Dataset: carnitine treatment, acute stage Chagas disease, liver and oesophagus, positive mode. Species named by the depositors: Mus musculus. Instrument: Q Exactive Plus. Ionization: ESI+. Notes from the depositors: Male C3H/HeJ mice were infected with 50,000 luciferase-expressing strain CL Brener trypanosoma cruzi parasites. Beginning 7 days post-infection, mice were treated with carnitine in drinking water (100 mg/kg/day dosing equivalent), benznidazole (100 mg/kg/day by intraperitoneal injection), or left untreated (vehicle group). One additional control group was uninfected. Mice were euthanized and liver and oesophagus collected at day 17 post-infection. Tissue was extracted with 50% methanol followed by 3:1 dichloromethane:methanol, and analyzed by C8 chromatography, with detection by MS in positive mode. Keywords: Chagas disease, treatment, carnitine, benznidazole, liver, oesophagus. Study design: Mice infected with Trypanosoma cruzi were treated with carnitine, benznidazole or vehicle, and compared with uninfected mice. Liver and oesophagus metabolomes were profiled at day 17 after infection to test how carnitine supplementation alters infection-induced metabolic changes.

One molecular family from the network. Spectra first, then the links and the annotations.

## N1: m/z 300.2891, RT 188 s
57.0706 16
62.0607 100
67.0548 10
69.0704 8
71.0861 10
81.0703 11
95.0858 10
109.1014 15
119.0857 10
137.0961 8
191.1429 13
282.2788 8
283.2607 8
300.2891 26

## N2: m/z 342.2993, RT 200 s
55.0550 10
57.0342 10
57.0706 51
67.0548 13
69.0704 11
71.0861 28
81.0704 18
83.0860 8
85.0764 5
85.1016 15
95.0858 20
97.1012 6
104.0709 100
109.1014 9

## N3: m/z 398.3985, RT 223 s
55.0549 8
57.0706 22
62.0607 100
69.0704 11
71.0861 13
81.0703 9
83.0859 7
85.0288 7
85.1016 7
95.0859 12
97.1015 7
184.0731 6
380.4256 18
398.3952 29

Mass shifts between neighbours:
N2 vs N1: delta m/z 42.0103, +C2H2O
N3 vs N1: delta m/z 98.1094, +C7H14

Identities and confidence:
N1: Level 3: NAE 16:0 | C18H37NO2 | [M+H]+.
N2: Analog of C16-HSL (CCCCCCCCCCCCCCCC(=O)NC1CCOC1=O); mass difference +2.0157, +H2. Ion C20H40NO3+, neutral C20H39NO3. Suggests two more hydrogens (a reduced form). Treat the relationship as a lead only.
N3: Lipid: NAE 23:0 (C25H51NO2, [M+H]+).
